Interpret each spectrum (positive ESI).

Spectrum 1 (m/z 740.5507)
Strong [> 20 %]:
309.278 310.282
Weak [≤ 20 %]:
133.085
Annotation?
Likely formula C38H74O12 ([M+NH4]+, ion C38H78NO12+). Class: Fatty Acyls. Confidence 0.97. Elutes at 7.7 min.
Candidates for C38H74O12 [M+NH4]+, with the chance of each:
CCCCCCCCC=CCCCCCCCC(=O)OCCOCCOCCOCCOCCOCCOCCOCCOCCOCCO (in silico), p=0.22
not listed, p=0.78

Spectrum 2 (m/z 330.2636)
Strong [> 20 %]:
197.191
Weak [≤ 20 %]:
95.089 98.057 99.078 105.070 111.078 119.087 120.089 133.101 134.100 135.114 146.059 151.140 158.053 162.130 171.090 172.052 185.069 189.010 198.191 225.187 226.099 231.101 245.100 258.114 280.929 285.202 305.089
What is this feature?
Fragments: 197.191 C13H25O+, 105.070 C8H9+. Composition C18H36NO4+; not identified further. Confidence 0.97. Elutes at 5.0 min.

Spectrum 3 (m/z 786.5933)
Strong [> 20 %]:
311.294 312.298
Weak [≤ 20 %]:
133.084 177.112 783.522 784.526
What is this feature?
Main product ions: 311.294 C20H39O2+, 177.112 C8H17O4+. Likely formula C40H80O13 ([M+NH4]+, ion C40H84NO13+). Confidence 0.93. Elutes at 8.1 min.
Candidates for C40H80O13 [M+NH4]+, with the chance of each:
CCCCCCCCCCCCCCCCCC(=O)OCCOCCOCCOCCOCCOCCOCCOCCOCCOCCOCCO, p=0.44
not listed, p=0.56

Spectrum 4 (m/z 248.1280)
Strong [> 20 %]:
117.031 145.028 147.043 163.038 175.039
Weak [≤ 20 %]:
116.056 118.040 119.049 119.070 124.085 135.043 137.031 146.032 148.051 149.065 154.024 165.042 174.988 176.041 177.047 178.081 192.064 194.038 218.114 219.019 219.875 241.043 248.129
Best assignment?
Fragments: 175.039 C10H7O3+, 147.043 C9H7O2+, 145.028 C9H5O2+. Composition C14H18NO3+; not identified further. Class: Benzodioxoles. Confidence 1.00. Elutes at 4.5 min.

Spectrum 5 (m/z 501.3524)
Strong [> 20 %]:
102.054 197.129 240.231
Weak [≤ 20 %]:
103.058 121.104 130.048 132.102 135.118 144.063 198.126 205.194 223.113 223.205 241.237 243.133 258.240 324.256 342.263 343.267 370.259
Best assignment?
Main product ions: 240.231 C15H30NO+, 197.129 C10H17N2O2+, 102.054 C4H8NO2+. Likely formula C26H48N2O7 ([M+H]+, ion C26H49N2O7+). Class: Carboxylic acids and derivatives. Confidence 0.94. Elutes at 6.1 min.
Candidates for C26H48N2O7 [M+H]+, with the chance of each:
CCCCCCCCCCCCC(O)CC(=O)NC(CCC(=O)O)C(=O)NC(CC(C)C)C(=O)O (in silico), p=0.09
CCCCCCCCCCCCC(O)CC(=O)NC(CCC(=O)O)C(=O)NC(C(=O)O)C(C)CC (in silico), p=0.04
not listed, p=0.87

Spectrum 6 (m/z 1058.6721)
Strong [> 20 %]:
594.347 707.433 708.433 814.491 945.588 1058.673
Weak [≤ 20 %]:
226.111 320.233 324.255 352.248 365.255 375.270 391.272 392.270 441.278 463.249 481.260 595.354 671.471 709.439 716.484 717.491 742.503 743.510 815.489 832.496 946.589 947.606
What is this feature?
Likely formula C53H93N7O13 ([M+Na]+, ion C53H93N7NaO13+). Class: Peptidomimetics. Confidence 0.94. Elutes at 7.5 min.

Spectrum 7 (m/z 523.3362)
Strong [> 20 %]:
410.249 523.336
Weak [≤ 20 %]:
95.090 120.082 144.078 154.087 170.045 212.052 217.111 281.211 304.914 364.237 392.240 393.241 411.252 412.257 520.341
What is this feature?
Likely formula C26H48N2O7 ([M+Na]+, ion C26H48N2NaO7+). This ion alone may not settle the call. Confidence 0.91. Elutes at 6.1 min.

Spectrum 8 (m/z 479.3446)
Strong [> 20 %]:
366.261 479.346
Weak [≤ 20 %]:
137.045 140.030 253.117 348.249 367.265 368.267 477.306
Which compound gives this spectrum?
Fragment formulas: 140.030 C4H7NNaO3+, 137.045 C4H9O5+. Likely formula C25H48N2O5 ([M+Na]+, ion C25H48N2NaO5+). Class: Carboxylic acids and derivatives. Confidence 0.92. Elutes at 6.8 min.

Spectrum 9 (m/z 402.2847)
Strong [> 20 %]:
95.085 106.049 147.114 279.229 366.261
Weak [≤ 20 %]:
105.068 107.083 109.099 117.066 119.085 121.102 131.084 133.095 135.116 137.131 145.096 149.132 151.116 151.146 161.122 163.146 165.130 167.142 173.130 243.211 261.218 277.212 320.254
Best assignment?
Peaks explained: 366.261 C21H36NO4+, 279.229 C18H31O2+, 106.049 C3H8NO3+, 95.085 C7H11+. Likely formula C21H39NO6 ([M+H]+, ion C21H40NO6+). Confidence 0.95. Elutes at 4.7 min.

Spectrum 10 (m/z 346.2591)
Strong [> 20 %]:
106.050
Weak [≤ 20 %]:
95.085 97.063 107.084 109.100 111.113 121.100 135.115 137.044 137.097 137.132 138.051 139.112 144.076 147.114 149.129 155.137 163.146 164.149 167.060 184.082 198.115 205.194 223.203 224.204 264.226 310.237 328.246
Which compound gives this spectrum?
Assigned ions: 310.237 C18H32NO3+, 205.194 C15H25+, 135.115 C10H15+, 109.100 C8H13+, 106.050 C3H8NO3+, 95.085 C7H11+. Likely formula C18H35NO5 ([M+H]+, ion C18H36NO5+). Class: Carboxylic acids and derivatives. Confidence 0.99. Elutes at 4.6 min.

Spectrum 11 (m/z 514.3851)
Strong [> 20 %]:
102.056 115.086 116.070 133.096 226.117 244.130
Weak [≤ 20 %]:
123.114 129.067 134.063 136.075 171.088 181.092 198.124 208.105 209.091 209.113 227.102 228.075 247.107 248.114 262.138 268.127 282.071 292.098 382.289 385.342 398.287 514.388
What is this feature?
Fragments: 116.070 C5H10NO2+, 115.086 C5H11N2O+. Likely formula C27H51N3O6 ([M+H]+, ion C27H52N3O6+). Class: Carboxylic acids and derivatives. Confidence 0.97. Elutes at 5.8 min.
Candidates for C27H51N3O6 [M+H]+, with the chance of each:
CCCCCCCCCCCCCCCCC(=O)NC(CCC(=O)O)C(=O)NC(CCCN)C(=O)O (in silico), p=0.13
CCC(C)CCCCCCCCCCCCC(=O)NC(CCC(=O)O)C(=O)NC(CCCN)C(=O)O (in silico), p=0.06
CC(C)CCCCCCCCCCCCCC(=O)NC(CCC(=O)O)C(=O)NC(CCCN)C(=O)O (in silico), p=0.04
not listed, p=0.77

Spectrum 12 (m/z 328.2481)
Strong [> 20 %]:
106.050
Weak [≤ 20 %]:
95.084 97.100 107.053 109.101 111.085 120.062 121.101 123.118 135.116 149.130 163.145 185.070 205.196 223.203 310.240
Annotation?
Peaks explained: 109.101 C8H13+, 106.050 C3H8NO3+. Likely formula C18H33NO4 ([M+H]+, ion C18H34NO4+). Class: Carboxylic acids and derivatives. Confidence 0.97. Elutes at 4.6 min.

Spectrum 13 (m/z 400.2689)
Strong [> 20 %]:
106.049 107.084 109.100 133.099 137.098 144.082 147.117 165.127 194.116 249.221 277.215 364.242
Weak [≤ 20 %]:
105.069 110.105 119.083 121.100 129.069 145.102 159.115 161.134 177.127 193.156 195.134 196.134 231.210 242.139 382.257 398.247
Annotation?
Peaks explained: 277.215 C18H29O2+, 107.084 C8H11+. Composition C21H38NO6+; not identified further. Confidence 0.90. Elutes at 3.9 min.

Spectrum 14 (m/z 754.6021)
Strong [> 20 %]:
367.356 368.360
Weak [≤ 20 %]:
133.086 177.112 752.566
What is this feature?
Likely formula C40H80O11 ([M+NH4]+, ion C40H84NO11+). Confidence 0.95. Elutes at 9.1 min.
Candidates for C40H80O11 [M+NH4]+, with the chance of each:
CCCCCCCCCCCCCCCCCCCCCC(=O)OCCOCCOCCOCCOCCOCCOCCOCCOCCO (in silico), p=0.20
not listed, p=0.80

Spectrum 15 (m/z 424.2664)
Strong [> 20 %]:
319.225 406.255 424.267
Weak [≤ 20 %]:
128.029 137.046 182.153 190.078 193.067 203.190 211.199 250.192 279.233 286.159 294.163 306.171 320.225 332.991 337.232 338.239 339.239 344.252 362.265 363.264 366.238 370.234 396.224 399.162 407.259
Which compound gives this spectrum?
Fragment formulas: 406.255 C21H37NNaO5+, 362.265 C20H37NNaO3+. Likely formula C21H39NO6 ([M+Na]+, ion C21H39NNaO6+). Confidence 0.92. Elutes at 4.7 min.
Candidates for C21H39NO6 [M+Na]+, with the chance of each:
O=C(O)CCCCCCCCCCCCCCCCC(=O)NC(CO)C(=O)O (in silico), p=0.11
O=C(CCCCCCCC1OC1CCCCCCCCO)NC(CO)C(=O)O (in silico), p=0.04
not listed, p=0.85

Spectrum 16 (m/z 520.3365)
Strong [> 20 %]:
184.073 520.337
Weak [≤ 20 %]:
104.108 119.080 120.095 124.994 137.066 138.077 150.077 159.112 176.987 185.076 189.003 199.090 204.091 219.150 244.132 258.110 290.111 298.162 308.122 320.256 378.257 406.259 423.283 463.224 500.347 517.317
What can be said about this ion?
Assigned ions: 423.283 C21H44O6P+, 320.256 C20H34NO2+, 184.073 C5H15NO4P+, 150.077 C5H12NO4+, 138.077 C4H12NO4+, 104.108 C5H14NO+. Level 3: LPC 18:2 | C26H50NO7P | [M+H]+. Elutes at 5.8 min.

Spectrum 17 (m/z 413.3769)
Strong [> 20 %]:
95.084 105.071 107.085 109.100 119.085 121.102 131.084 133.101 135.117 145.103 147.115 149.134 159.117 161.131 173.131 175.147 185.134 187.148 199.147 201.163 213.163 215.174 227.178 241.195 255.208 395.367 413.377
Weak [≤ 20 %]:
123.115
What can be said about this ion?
Fragments: 395.367 C29H47+, 159.117 C12H15+. Composition C29H49O+; not identified further. Class: Steroids and steroid derivatives. Confidence 0.99. Elutes at 8.0 min.

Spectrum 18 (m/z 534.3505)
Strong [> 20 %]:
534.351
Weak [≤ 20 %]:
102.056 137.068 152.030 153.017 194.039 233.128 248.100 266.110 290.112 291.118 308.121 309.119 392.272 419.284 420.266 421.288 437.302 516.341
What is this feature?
Peaks explained: 437.302 C24H41N2O5+, 308.121 C12H19N3NaO5+, 266.110 C10H17N3NaO4+, 137.068 C5H10N2NaO+. Likely formula C27H49N3O6 ([M+Na]+, ion C27H49N3NaO6+). Confidence 0.97. Elutes at 6.1 min.

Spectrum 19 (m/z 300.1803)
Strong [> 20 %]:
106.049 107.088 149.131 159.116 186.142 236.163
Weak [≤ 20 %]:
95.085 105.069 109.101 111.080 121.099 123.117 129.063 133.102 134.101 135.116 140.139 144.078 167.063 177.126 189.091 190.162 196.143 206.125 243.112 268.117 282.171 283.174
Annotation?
Assigned ions: 159.116 C12H15+, 106.049 C3H8NO3+. Composition C15H26NO5+; not identified further. Confidence 0.99. Elutes at 3.9 min.

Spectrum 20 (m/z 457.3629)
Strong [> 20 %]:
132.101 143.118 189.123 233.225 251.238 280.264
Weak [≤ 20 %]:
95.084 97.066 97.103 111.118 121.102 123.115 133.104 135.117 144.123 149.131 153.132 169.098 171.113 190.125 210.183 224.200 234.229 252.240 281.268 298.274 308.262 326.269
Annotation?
Assigned ions: 280.264 C18H34NO+, 143.118 C7H15N2O+, 132.101 C6H14NO2+. Likely formula C25H48N2O5 ([M+H]+, ion C25H49N2O5+). Class: Carboxylic acids and derivatives. Confidence 0.95. Elutes at 6.8 min.

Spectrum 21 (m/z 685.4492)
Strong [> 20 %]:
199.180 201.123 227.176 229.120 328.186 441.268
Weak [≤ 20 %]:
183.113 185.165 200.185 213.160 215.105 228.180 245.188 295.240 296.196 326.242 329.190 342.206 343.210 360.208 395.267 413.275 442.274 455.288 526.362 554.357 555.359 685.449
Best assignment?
Fragment formulas: 342.206 C21H28NO3+, 328.186 C15H26N3O5+, 227.176 C12H23N2O2+, 201.123 C9H17N2O3+, 199.180 C11H23N2O+, 185.165 C10H21N2O+. Likely formula C33H60N6O9 ([M+H]+, ion C33H61N6O9+). Class: Carboxylic acids and derivatives. Confidence 0.98. Elutes at 5.1 min.

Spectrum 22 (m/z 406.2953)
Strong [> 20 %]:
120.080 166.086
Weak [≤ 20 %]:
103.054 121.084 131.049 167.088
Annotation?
Fragments: 166.086 C9H12NO2+, 120.080 C8H10N+. Likely formula C24H39NO4 ([M+H]+, ion C24H40NO4+). Class: Carboxylic acids and derivatives. Confidence 0.97. Elutes at 5.7 min.

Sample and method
Species: Actinomycetes
Project: T ISH SEVEN STRAIN MODELLING
